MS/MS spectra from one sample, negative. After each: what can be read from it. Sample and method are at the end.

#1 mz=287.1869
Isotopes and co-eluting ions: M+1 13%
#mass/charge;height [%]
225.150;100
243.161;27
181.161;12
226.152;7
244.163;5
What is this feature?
Ion C15H27O5-, likely [M-H]- of C15H28O5; structure open. Estimated probability 0.99. Retention time: 311 s.
Assigned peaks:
- m/z 225.150 C13H21O3-
- m/z 243.161 C13H23O4-
Possible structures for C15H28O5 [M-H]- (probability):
- 0.23 13-(2-hydroxyethoxy)-13-oxotridecanoic acid, O=C(O)CCCCCCCCCCCC(=O)OCCO (in silico)
- 0.77 other

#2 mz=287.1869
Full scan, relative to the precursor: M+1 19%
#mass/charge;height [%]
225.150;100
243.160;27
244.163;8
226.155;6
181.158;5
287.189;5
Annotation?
Ion C15H27O5-, likely [M-H]- of C15H28O5; structure open. Estimated probability 0.99. Retention time: 313 s.
Assigned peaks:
- m/z 225.150 C13H21O3-
- m/z 243.160 C13H23O4-
- m/z 287.189 C15H27O5- (precursor)
Possible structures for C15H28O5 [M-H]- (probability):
- 0.23 13-(2-hydroxyethoxy)-13-oxotridecanoic acid, O=C(O)CCCCCCCCCCCC(=O)OCCO (in silico)
- 0.77 other

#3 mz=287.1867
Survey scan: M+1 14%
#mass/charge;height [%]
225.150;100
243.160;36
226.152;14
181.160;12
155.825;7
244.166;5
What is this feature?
Ion C15H27O5-, likely [M-H]- of C15H28O5; structure open. Estimated probability 0.99. Retention time: 314 s.
Assigned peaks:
- m/z 181.160 C12H21O-
- m/z 225.150 C13H21O3-
- m/z 243.160 C13H23O4-
Possible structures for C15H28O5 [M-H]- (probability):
- 0.23 13-(2-hydroxyethoxy)-13-oxotridecanoic acid, O=C(O)CCCCCCCCCCCC(=O)OCCO (in silico)
- 0.77 other

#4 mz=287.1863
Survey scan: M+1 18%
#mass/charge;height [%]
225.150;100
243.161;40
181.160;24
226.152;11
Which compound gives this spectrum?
Ion C15H27O5-, likely [M-H]- of C15H28O5; structure open. Estimated probability 0.99. Retention time: 316 s.
Assigned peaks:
- m/z 181.160 C12H21O-
- m/z 225.150 C13H21O3-
Possible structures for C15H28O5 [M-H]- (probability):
- 0.23 13-(2-hydroxyethoxy)-13-oxotridecanoic acid, O=C(O)CCCCCCCCCCCC(=O)OCCO (in silico)
- 0.77 other

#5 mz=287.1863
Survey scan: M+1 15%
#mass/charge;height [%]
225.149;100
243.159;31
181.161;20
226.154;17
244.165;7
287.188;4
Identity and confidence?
Ion C15H27O5-, likely [M-H]- of C15H28O5; structure open. Estimated probability 0.99. Retention time: 317 s.
Assigned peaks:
- m/z 225.149 C13H21O3-
- m/z 243.159 C13H23O4-
- m/z 287.188 C15H27O5- (precursor)
Possible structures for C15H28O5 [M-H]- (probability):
- 0.23 13-(2-hydroxyethoxy)-13-oxotridecanoic acid, O=C(O)CCCCCCCCCCCC(=O)OCCO (in silico)
- 0.77 other

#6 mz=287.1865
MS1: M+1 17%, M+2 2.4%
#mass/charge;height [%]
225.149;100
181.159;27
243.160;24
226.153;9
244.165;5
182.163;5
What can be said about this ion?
Ion C15H27O5-, likely [M-H]- of C15H28O5; structure open. Estimated probability 0.99. Retention time: 319 s.
Assigned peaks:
- m/z 181.159 C12H21O-
- m/z 225.149 C13H21O3-
- m/z 243.160 C13H23O4-
Possible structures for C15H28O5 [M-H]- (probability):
- 0.23 13-(2-hydroxyethoxy)-13-oxotridecanoic acid, O=C(O)CCCCCCCCCCCC(=O)OCCO (in silico)
- 0.77 other

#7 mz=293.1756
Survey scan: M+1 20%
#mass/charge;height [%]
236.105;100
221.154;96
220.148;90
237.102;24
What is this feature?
Ion C17H25O4-, likely [M-H]- of C17H26O4; structure open. Estimated probability 0.96. Retention time: 320 s.
Assigned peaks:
- m/z 220.148 C14H20O2-•
- m/z 221.154 C14H21O2-
- m/z 236.105 C13H16O4-•
Possible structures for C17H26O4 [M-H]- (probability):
- 0.36 CC(C)(C)C1=CC(O)(CCC(=O)O)C=C(C(C)(C)C)C1=O
- 0.04 CCOC(=O)C1=CC(O)(C(C)(C)C)C(=O)C(C(C)(C)C)=C1
- 0.04 (3,5-ditert-butyl-4-hydroxyphenyl) 3-hydroxypropanoate, CC(C)(C)c1cc(OC(=O)CCO)cc(C(C)(C)C)c1O
- 0.56 other

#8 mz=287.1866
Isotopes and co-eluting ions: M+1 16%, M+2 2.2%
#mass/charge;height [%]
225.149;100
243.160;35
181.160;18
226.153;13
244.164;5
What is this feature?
Ion C15H27O5-, likely [M-H]- of C15H28O5; structure open. Estimated probability 0.99. Retention time: 320 s.
Assigned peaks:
- m/z 181.160 C12H21O-
- m/z 225.149 C13H21O3-
- m/z 243.160 C13H23O4-
Possible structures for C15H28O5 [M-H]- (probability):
- 0.23 13-(2-hydroxyethoxy)-13-oxotridecanoic acid, O=C(O)CCCCCCCCCCCC(=O)OCCO (in silico)
- 0.77 other

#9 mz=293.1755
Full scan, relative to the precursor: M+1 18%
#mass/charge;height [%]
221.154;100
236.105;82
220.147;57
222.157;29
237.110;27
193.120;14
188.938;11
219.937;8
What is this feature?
Ion C17H25O4-, likely [M-H]- of C17H26O4; structure open. Estimated probability 0.94. Retention time: 324 s.
Assigned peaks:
- m/z 220.147 C14H20O2-•
- m/z 221.154 C14H21O2-
- m/z 236.105 C13H16O4-•
Possible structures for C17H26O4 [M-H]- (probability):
- 0.43 CC(C)(C)C1=CC(O)(CCC(=O)O)C=C(C(C)(C)C)C1=O
- 0.10 2-(3,5-ditert-butyl-4-hydroxyphenoxy)propanoic acid, CC(Oc1cc(C(C)(C)C)c(O)c(C(C)(C)C)c1)C(=O)O
- 0.47 other

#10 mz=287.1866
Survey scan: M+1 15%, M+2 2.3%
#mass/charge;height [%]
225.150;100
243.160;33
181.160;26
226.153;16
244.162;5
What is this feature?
Ion C15H27O5-, likely [M-H]- of C15H28O5; structure open. Estimated probability 0.99. Retention time: 324 s.
Assigned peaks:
- m/z 181.160 C12H21O-
- m/z 225.150 C13H21O3-
- m/z 243.160 C13H23O4-
Possible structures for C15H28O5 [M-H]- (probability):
- 0.23 13-(2-hydroxyethoxy)-13-oxotridecanoic acid, O=C(O)CCCCCCCCCCCC(=O)OCCO (in silico)
- 0.77 other

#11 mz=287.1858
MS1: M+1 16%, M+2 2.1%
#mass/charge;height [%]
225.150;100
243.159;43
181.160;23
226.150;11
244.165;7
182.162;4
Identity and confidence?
Ion C15H27O5-, likely [M-H]- of C15H28O5; structure open. Estimated probability 0.99. Retention time: 325 s.
Assigned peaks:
- m/z 181.160 C12H21O-
- m/z 225.150 C13H21O3-
- m/z 243.159 C13H23O4-
Possible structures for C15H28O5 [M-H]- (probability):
- 0.23 13-(2-hydroxyethoxy)-13-oxotridecanoic acid, O=C(O)CCCCCCCCCCCC(=O)OCCO (in silico)
- 0.77 other

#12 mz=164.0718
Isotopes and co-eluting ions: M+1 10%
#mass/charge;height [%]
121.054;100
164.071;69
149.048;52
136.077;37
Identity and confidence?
Ion C9H10NO2-, likely [M-H]- of C9H11NO2; structure open. Estimated probability 0.99. Retention time: 328 s.
Assigned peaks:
- m/z 121.054 C7H7NO-•
- m/z 136.077 C8H10NO-
- m/z 149.048 C8H7NO2-•
- m/z 164.071 C9H10NO2- (precursor)

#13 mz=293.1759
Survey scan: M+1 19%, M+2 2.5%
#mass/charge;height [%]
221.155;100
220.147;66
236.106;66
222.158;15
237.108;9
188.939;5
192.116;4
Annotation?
Ion formula C17H25O4-; adduct and structure open. Estimated probability 1.00. Retention time: 330 s.
Assigned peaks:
- m/z 220.147 C14H20O2-•
- m/z 221.155 C14H21O2-
- m/z 236.106 C13H16O4-•

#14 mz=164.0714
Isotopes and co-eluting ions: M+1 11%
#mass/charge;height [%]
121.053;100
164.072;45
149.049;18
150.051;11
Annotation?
Ion C9H10NO2-, likely [M-H]- of C9H11NO2; structure open. Estimated probability 0.97. Retention time: 331 s.
Assigned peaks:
- m/z 121.053 C7H7NO-•
- m/z 149.049 C8H7NO2-•
- m/z 164.072 C9H10NO2- (precursor)

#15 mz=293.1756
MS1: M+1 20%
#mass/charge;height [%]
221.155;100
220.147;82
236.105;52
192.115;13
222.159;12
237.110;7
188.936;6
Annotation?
Ion formula C17H25O4-; adduct and structure open. Estimated probability 1.00. Retention time: 331 s.
Assigned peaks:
- m/z 192.115 C12H16O2-•
- m/z 220.147 C14H20O2-•
- m/z 221.155 C14H21O2-
- m/z 236.105 C13H16O4-•

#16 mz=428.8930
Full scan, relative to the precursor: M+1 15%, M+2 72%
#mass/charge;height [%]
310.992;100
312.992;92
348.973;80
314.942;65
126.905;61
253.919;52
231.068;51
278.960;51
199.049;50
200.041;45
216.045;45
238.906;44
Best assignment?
Unknown. Retention time: 374 s.

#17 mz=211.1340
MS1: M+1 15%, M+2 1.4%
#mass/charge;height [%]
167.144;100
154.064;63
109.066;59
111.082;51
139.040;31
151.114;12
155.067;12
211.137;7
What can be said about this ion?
Ion formula C12H19O3-; adduct and structure open. Estimated probability 1.00. Retention time: 407 s.
Assigned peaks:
- m/z 109.066 C7H9O-
- m/z 111.082 C7H11O-
- m/z 139.040 C7H7O3-
- m/z 154.064 C8H10O3-•
- m/z 167.144 C11H19O-
- m/z 211.137 C12H19O3- (precursor)

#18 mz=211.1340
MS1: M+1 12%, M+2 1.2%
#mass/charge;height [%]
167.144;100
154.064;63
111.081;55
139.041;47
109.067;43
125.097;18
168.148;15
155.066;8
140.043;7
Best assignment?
Ion C12H19O3-, likely [M-H]- of C12H20O3; structure open. Estimated probability 0.98. Retention time: 409 s.
Assigned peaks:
- m/z 109.067 C7H9O-
- m/z 111.081 C7H11O-
- m/z 125.097 C8H13O-
- m/z 139.041 C7H7O3-
- m/z 154.064 C8H10O3-•
- m/z 167.144 C11H19O-
Possible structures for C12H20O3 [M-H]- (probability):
- 0.06 2-tert-butyl-5,5-dimethyl-4-oxohex-2-enoic acid, CC(C)(C)C(=O)C=C(C(=O)O)C(C)(C)C
- 0.06 3,3-bis(2-methylpropyl)oxolane-2,5-dione, CC(C)CC1(CC(C)C)CC(=O)OC1=O
- 0.06 3,5-ditert-butyl-5-hydroxyfuran-2-one, CC(C)(C)C1=CC(O)(C(C)(C)C)OC1=O
- 0.03 3,4-ditert-butyloxolane-2,5-dione, CC(C)(C)C1C(=O)OC(=O)C1C(C)(C)C
- 0.79 other

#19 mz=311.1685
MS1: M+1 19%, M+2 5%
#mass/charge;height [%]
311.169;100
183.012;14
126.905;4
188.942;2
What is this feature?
Ion C17H27O3S-, likely [M-H]- of C17H28O3S; structure open. Likely class: Benzene and substituted derivatives. Estimated probability 0.96. Retention time: 415 s.
Assigned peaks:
- m/z 183.012 C8H7O3S-
- m/z 311.169 C17H27O3S- (precursor)
Possible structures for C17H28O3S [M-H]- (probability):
- 0.12 4-undecan-3-ylbenzenesulfonic acid, CCCCCCCCC(CC)c1ccc(S(=O)(=O)O)cc1
- 0.06 4-undecylbenzenesulfonic acid, CCCCCCCCCCCc1ccc(S(=O)(=O)O)cc1
- 0.05 C11-LAS, CCCCCCC(CCCC)c1ccc(S(=O)(=O)O)cc1
- 0.03 4-undecan-6-ylbenzenesulfonic acid, CCCCCC(CCCCC)c1ccc(S(=O)(=O)O)cc1
- 0.03 4-undecan-4-ylbenzenesulfonic acid, CCCCCCCC(CCC)c1ccc(S(=O)(=O)O)cc1 (in silico)
- 0.71 other

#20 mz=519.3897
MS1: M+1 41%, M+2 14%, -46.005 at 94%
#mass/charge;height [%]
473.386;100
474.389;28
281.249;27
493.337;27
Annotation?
Ion formula C28H55O8-; adduct and structure open. Estimated probability 0.93. Retention time: 548 s.
Assigned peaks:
- m/z 281.249 C18H33O2-
- m/z 473.386 C27H53O6-

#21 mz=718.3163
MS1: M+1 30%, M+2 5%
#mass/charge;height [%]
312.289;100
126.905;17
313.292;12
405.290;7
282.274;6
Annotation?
Formula only (level 4): C37H43F2N7O6, [M-H]-. Retention time: 636 s.

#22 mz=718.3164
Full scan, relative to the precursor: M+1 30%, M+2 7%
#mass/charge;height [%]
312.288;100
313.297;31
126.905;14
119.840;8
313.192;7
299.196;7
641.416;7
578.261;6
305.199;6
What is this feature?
Level 4: C37H43F2N7O6 | [M-H]-. Retention time: 638 s.
Assigned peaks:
- m/z 313.192 C19H25N2O2-

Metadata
Species: Asparagopsis taxiformis
Acquired on: Bruker timsTOF
Study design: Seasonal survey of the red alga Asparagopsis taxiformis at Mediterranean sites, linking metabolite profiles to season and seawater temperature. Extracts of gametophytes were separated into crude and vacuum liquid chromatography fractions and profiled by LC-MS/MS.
Sampling year: 2021
Material: gametophyte thalli
Time: Fall
Sample: sample source: sample; temp: 27
Study: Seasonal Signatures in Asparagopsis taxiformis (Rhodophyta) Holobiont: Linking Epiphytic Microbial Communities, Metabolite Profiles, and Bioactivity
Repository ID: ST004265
